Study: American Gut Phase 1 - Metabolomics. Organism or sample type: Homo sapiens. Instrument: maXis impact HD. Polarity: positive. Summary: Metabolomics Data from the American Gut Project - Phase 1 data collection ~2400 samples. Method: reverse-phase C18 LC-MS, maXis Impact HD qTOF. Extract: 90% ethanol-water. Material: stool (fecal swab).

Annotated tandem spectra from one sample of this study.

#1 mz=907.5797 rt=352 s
454.2940 (100.0),
313.2755 (49.6) [C19H37O3+],
455.2946 (26.0),
314.2781 (13.3),
436.2815 (10.9),
907.5809 (7.3) [C42H89N2O14P2+ precursor],
393.2375 (6.6),
282.2825 (5.9) [C18H36NO+],
456.3017 (5.0),
437.2836 (4.2),
216.0646 (4.1) [C5H15NO6P+]
Interpretation: The ion is C42H89N2O14P2+. Likely class: Glycerophospholipids.

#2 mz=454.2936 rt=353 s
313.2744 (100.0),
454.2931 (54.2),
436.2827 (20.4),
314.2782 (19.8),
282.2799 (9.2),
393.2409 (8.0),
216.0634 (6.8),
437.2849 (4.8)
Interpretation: Lipid: LPE 16:0 (C21H44NO7P, [M+H]+).

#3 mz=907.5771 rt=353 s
454.2930 (100.0),
313.2750 (47.5) [C19H37O3+],
455.2974 (20.5),
314.2802 (9.9),
436.2805 (8.9),
907.5765 (7.4) [C42H89N2O14P2+ precursor],
282.2800 (4.7) [C18H36NO+],
456.2979 (3.9),
393.2407 (3.9)
Interpretation: The ion is C42H89N2O14P2+. Likely class: Glycerophospholipids.

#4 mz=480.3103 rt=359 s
339.2900 (100.0),
480.3092 (49.6) [C23H47NO7P+ precursor],
340.2925 (26.2),
462.2986 (19.5),
308.2958 (9.4) [C20H38NO+],
155.0096 (5.4),
419.2560 (5.2),
341.2952 (3.8),
216.0643 (3.4),
173.0225 (3.0),
309.2995 (2.7),
463.2927 (2.4)
Interpretation: lysophosphatidylethanolamine; LPE 18:1; C23H46NO7P; [M+H]+. The chain is known only by its carbons and double bonds.

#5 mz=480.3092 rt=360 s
339.2902 (100.0),
480.3087 (73.8) [C23H47NO7P+ precursor],
340.2940 (23.9),
462.2974 (22.9),
308.2961 (9.8) [C20H38NO+],
419.2568 (8.8),
463.3009 (6.4),
216.0634 (6.1),
309.2979 (3.0),
265.2542 (2.3),
341.2982 (2.2)
Interpretation: Fragments are those of a lysophosphatidylethanolamine. Mass fits LPE 18:1, C23H46NO7P, as [M+H]+. Double-bond position and branching are not determined.

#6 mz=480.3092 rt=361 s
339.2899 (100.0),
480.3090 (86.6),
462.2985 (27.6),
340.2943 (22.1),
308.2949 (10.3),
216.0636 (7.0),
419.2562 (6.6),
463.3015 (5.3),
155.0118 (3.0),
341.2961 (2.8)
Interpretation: lysophosphatidylethanolamine; LPE 18:1; C23H46NO7P; [M+H]+.

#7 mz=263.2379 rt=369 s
263.2377 (100.0) [C18H31O+ precursor],
245.2279 (28.6) [C18H29+],
95.0884 (19.6),
81.0722 (12.6),
119.0879 (10.3),
133.1020 (10.3),
123.1186 (10.1) [C9H15+],
149.1337 (9.1) [C11H17+],
161.1329 (9.0) [C12H17+],
121.1033 (7.6),
147.1178 (6.8) [C11H15+],
137.1350 (5.8),
109.1023 (5.7) [C8H13+],
135.1174 (5.7) [C10H15+],
246.2266 (5.7),
179.1800 (5.4) [C13H23+],
91.0555 (4.5) [C7H7+],
107.0859 (4.2) [C8H11+],
97.1056 (3.5),
163.1514 (3.5),
165.1629 (3.5),
96.0899 (3.4)
Interpretation: The ion is C18H31O+.

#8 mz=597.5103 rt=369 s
281.2484 (100.0) [C18H33O2+],
263.2379 (82.0) [C18H31O+],
245.2282 (28.0) [C18H29+],
97.1028 (17.9) [C7H13+],
111.1184 (17.7) [C8H15+],
264.2421 (16.3),
282.2519 (16.0),
83.0875 (13.9),
125.1336 (13.5) [C9H17+],
139.1493 (9.7) [C10H19+],
193.1596 (8.6) [C13H21O+],
595.3486 (7.8),
165.1288 (7.4) [C11H17O+],
225.1882 (6.9),
179.1447 (6.7) [C12H19O+],
211.1706 (6.7) [C13H23O2+],
149.1344 (6.1) [C11H17+],
133.0880 (6.0),
197.1551 (5.9) [C12H21O2+],
147.1180 (5.9) [C11H15+],
189.1649 (5.8) [C14H21+],
183.1409 (5.7)
Interpretation: The ion is C36H69O6+. Likely class: Fatty Acyls.

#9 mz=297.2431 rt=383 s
279.2327 (100.0) [C18H31O2+],
139.1134 (34.2) [C9H15O+],
251.2393 (17.4) [C17H31O+],
280.2379 (16.5),
95.0870 (10.9) [C7H11+],
261.2231 (9.2) [C18H29O+],
167.1444 (7.2) [C11H19O+],
181.1228 (7.1),
135.1153 (6.8),
233.2290 (6.4) [C17H29+],
121.1018 (6.1) [C9H13+],
151.1485 (5.8) [C11H19+],
107.0884 (5.7),
81.0728 (5.5),
297.2461 (5.2) [C18H33O3+ precursor],
109.1022 (4.4) [C8H13+],
243.2122 (4.3) [C18H27+],
83.0887 (4.2),
167.1099 (4.1),
97.0675 (3.8),
195.1402 (3.8),
123.1170 (3.6)
Interpretation: Ion C18H33O3+, likely [M+H]+ of C18H32O3; structure open.

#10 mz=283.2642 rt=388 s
265.2544 (100.0) [C18H33O+],
247.2432 (91.9) [C18H31+],
135.1175 (48.4) [C10H15+],
83.0875 (43.7),
121.1026 (42.0) [C9H13+],
97.1024 (40.5) [C7H13+],
149.1343 (37.8) [C11H17+],
153.1287 (33.7) [C10H17O+],
283.2635 (33.0) [C18H35O2+ precursor],
139.1134 (32.9) [C9H15O+],
167.1448 (31.8) [C11H19O+],
95.0878 (30.8),
125.0972 (30.3) [C8H13O+],
85.1035 (28.3),
111.0835 (28.3),
163.1504 (27.4),
177.1643 (26.9),
123.1173 (25.4) [C9H15+],
97.0664 (24.9) [C6H9O+],
181.1611 (23.3) [C12H21O+],
111.1174 (23.1) [C8H15+],
157.1245 (20.2) [C9H17O2+]
Interpretation: The ion is C18H35O2+.

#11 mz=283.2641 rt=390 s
265.2535 (100.0) [C18H33O+],
247.2431 (95.3) [C18H31+],
135.1183 (37.0) [C10H15+],
85.1034 (33.1),
149.1338 (32.9) [C11H17+],
139.1133 (32.6) [C9H15O+],
153.1290 (32.1) [C10H17O+],
83.0880 (28.2),
163.1493 (28.1),
97.1031 (27.9),
167.1446 (26.0) [C11H19O+],
125.0980 (25.4) [C8H13O+],
181.1601 (24.7) [C12H21O+],
95.0876 (24.7),
121.1030 (23.9) [C9H13+],
283.2643 (23.0) [C18H35O2+ precursor],
266.2574 (21.7),
195.1758 (21.1) [C13H23O+],
177.1652 (20.9),
248.2468 (20.5),
111.0822 (19.0) [C7H11O+],
109.1032 (18.1)
Interpretation: The ion is C18H35O2+.

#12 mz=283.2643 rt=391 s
265.2537 (100.0) [C18H33O+],
247.2433 (92.5) [C18H31+],
135.1183 (42.5) [C10H15+],
83.0877 (42.1),
149.1339 (38.5) [C11H17+],
85.1036 (35.4),
97.1032 (35.4),
153.1287 (34.1) [C10H17O+],
139.1134 (33.8) [C9H15O+],
121.1027 (31.5) [C9H13+],
125.0978 (29.2) [C8H13O+],
167.1447 (29.0) [C11H19O+],
95.0879 (28.6),
163.1498 (27.1),
181.1602 (25.2) [C12H21O+],
81.0722 (24.4),
266.2579 (23.4),
177.1648 (22.4),
109.1034 (21.9),
97.0667 (21.2),
111.0823 (21.0) [C7H11O+],
283.2647 (20.2) [C18H35O2+ precursor]
Interpretation: The ion is C18H35O2+.

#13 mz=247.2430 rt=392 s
247.2437 (100.0) [C18H31+ precursor],
135.1181 (18.3) [C10H15+],
121.1017 (16.2) [C9H13+],
149.1337 (9.6) [C11H17+],
163.1493 (9.5) [C12H19+],
109.1024 (8.1) [C8H13+],
137.1338 (8.0) [C10H17+],
124.0874 (7.5),
177.1631 (7.3),
93.0720 (6.8),
81.0747 (6.8),
107.0857 (5.4) [C8H11+],
123.1174 (4.4) [C9H15+],
165.1653 (3.7) [C12H21+],
95.0872 (3.5) [C7H11+],
79.0580 (3.3),
151.1504 (3.1) [C11H19+],
97.1041 (2.7),
166.1687 (2.4),
205.1942 (2.0),
164.1544 (1.4),
206.1980 (1.3)
Interpretation: The ion is C18H31+.

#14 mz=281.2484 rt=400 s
141.1288 (100.0) [C9H17O+],
253.2536 (26.9) [C17H33O+],
97.1035 (25.1),
81.0717 (24.5),
123.1185 (21.8) [C9H15+],
95.0874 (21.4),
83.0878 (21.3),
245.2274 (18.5) [C18H29+],
109.1029 (18.5) [C8H13+],
281.2475 (16.0) [C18H33O2+ precursor],
107.0876 (14.3),
111.1187 (13.2) [C8H15+],
133.1030 (12.0),
142.1321 (11.9),
263.2382 (11.9) [C18H31O+],
163.1492 (8.5) [C12H19+],
169.1609 (7.8) [C11H21O+],
147.1176 (7.4) [C11H15+],
137.1343 (7.3) [C10H17+],
235.2414 (7.0),
119.0871 (6.1) [C9H11+],
121.1040 (6.1)
Interpretation: The ion is C18H33O2+.

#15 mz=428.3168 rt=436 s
166.0876 (100.0) [C9H12NO2+],
120.0820 (84.9) [C8H10N+],
428.3164 (19.8) [C27H42NO3+ precursor],
167.0890 (14.4),
121.0858 (5.8),
382.3106 (4.3),
131.0518 (4.2),
263.2367 (3.5),
103.0555 (2.5) [C8H7+],
81.0722 (2.2),
95.0876 (2.2),
383.3055 (2.0)
Interpretation: FA 18:2 amide of phenylalanine, C27H41NO3, [M+H]+ (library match). The chain is known only by its carbons and double bonds.

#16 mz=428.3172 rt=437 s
166.0881 (100.0) [C9H12NO2+],
120.0825 (71.9) [C8H10N+],
428.3174 (17.8) [C27H42NO3+ precursor],
167.0914 (8.6),
121.0862 (8.0),
263.2402 (4.9) [C18H31O+],
382.3104 (4.3),
245.2232 (2.4),
81.0718 (2.1)
Interpretation: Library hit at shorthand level: FA 18:2 amide of phenylalanine | C27H41NO3 | [M+H]+. Double-bond position and branching are not determined.

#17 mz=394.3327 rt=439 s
132.1036 (100.0) [C6H14NO2+],
86.0986 (50.9),
394.3326 (29.0) [C24H44NO3+ precursor],
348.3275 (10.1) [C23H42NO+],
133.1052 (5.9),
263.2377 (5.6) [C18H31O+],
245.2256 (4.6),
376.3217 (2.7),
95.0868 (2.5) [C7H11+],
87.0999 (2.3)
Interpretation: C24H43NO3, seen as [M+H]+: FA 18:2 amide of leucine. The chain is known only by its carbons and double bonds.

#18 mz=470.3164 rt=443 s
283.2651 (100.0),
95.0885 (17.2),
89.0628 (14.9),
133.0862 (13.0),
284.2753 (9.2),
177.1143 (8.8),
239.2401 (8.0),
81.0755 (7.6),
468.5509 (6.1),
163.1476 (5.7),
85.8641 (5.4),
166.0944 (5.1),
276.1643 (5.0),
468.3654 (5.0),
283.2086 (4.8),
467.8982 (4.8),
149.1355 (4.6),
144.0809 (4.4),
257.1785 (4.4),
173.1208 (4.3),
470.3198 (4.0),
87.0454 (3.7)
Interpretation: No annotation.

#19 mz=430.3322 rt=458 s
166.0874 (100.0) [C9H12NO2+],
120.0826 (71.8) [C8H10N+],
283.2638 (27.4),
430.3317 (22.2) [C27H44NO3+ precursor],
167.0908 (7.2),
121.0850 (6.1),
284.2669 (2.8),
265.2527 (2.6)
Interpretation: Lipid FA 18:1 amide of phenylalanine (C27H43NO3, [M+H]+), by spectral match. Double-bond position and branching are not determined.

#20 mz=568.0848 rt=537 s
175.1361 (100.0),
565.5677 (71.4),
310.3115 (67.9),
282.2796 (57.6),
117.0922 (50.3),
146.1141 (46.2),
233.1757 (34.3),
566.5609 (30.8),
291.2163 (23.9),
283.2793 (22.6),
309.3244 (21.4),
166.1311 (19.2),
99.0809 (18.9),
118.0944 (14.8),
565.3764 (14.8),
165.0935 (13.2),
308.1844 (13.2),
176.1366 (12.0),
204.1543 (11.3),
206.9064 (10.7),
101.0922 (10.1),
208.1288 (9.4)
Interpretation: Not annotated.

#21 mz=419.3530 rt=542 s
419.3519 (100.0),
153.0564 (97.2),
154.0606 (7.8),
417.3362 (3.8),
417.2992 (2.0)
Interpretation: No confident match or formula.

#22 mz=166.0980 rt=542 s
124.0882 (100.0) [C6H10N3+],
166.0988 (97.4) [C8H12N3O+ precursor],
149.0952 (6.7),
84.0463 (5.2),
148.0912 (5.2),
83.0619 (3.6),
85.0399 (3.3),
125.0911 (2.7),
150.0807 (2.5)
Interpretation: The ion is C8H12N3O+.

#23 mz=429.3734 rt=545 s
165.0928 (100.0) [C10H13O2+],
429.3749 (89.0) [C29H49O2+ precursor],
163.1133 (26.3) [C11H15O+],
175.1194 (19.7),
427.3010 (19.1),
289.2140 (17.3),
167.0701 (17.1),
149.0975 (13.8) [C10H13O+],
205.1243 (13.6) [C13H17O2+],
177.1281 (10.5) [C12H17O+],
85.1020 (9.9) [C6H13+],
303.2452 (9.6),
427.3639 (9.0),
177.0946 (8.1),
180.7860 (7.5),
81.0709 (7.2) [C6H9+],
168.0264 (7.2),
413.3410 (6.6),
164.1118 (6.4),
97.1080 (6.1),
162.0625 (6.1),
215.1464 (6.1)
Interpretation: The ion is C29H49O2+.

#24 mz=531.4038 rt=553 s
430.3821 (100.0) [C29H50O2+•],
165.0923 (56.5) [C10H13O2+],
431.3860 (35.8),
265.1082 (32.8) [C14H17O5+],
531.4060 (21.7) [C33H55O5+ precursor],
164.0845 (9.6),
432.3907 (6.5),
166.0955 (5.8),
149.0977 (5.0) [C10H13O+],
266.1104 (5.0),
513.3931 (4.9),
153.0936 (3.0),
205.1243 (2.9)
Interpretation: The ion is C33H55O5+.

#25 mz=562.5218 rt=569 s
264.2701 (100.0) [C18H34N+],
544.5087 (59.7),
559.3856 (39.4),
545.5146 (39.1),
282.2818 (27.2) [C18H36NO+],
262.2525 (25.6),
310.3112 (24.4),
560.3878 (15.1),
309.3268 (12.7),
252.2694 (11.5) [C17H34N+],
281.2983 (11.1),
515.3143 (10.4),
283.2849 (10.2),
526.5004 (10.0) [C36H64NO+],
560.4955 (9.7),
560.5274 (9.7),
165.0938 (9.5),
438.3382 (9.5),
157.1041 (8.1),
263.2576 (7.7),
559.4600 (7.7),
559.5438 (7.7)
Interpretation: Fragments are those of a ceramide. Mass fits Cer 18:1;O2/18:2, C36H67NO3, as [M+H]+. Double-bond positions are not determined.

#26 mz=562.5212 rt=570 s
544.5106 (100.0) [C36H66NO2+],
264.2708 (83.9) [C18H34N+],
282.2798 (38.0),
165.0931 (36.2) [C10H13O2+],
545.5159 (29.1),
265.2711 (23.1),
559.3836 (21.4),
310.3138 (19.2) [C20H40NO+],
126.0676 (18.2),
560.3825 (16.3),
559.5190 (13.2),
546.5189 (11.8),
125.0842 (10.2),
252.2722 (10.0),
562.5229 (8.8) [C36H68NO3+ precursor],
280.2602 (8.2),
479.3303 (7.4),
281.2937 (7.2),
262.2451 (7.1),
299.3135 (6.7),
526.4888 (6.7),
560.5178 (6.5)
Interpretation: Cer 18:1;O2/18:2, C36H67NO3, [M+H]+; ceramide by its class-specific fragments.

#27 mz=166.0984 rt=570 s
166.0979 (100.0) [C8H12N3O+ precursor],
124.0884 (89.4) [C6H10N3+],
148.0880 (6.5) [C8H10N3+],
125.0907 (5.4),
149.0766 (2.7),
82.0700 (2.4),
122.0716 (1.9)
Interpretation: Ion C8H12N3O+, likely [M+H]+ of C8H11N3O; structure open.
Possible structures for C8H11N3O [M+H]+ (probability): N-(4,6-dimethylpyrimidin-2-yl)acetamide, CC(=O)Nc1nc(C)cc(C)n1 0.05 | N-(2,5-dimethylpyrimidin-4-yl)acetamide, CC(=O)Nc1nc(C)ncc1C (in silico) 0.05 | not listed 0.90

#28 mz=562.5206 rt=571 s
544.5130 (100.0) [C36H66NO2+],
264.2692 (98.0),
282.2799 (72.6),
545.5190 (54.2) [C36H67NO2+•],
262.2538 (53.9) [C18H32N+],
265.2731 (46.5),
559.3900 (38.4),
310.3060 (29.0),
560.5258 (27.1),
560.3843 (26.8),
559.5316 (24.2),
546.5112 (22.6),
165.0906 (22.3),
429.3680 (22.3),
252.2716 (18.1) [C17H34N+],
126.0700 (15.8),
253.2727 (15.8),
261.1831 (14.2),
515.3163 (14.2),
107.0956 (13.2),
300.3110 (13.2),
144.0806 (12.9)
Interpretation: Fragments are those of a ceramide. Mass fits Cer 36:3;O2, C36H67NO3, as [M+H]+.
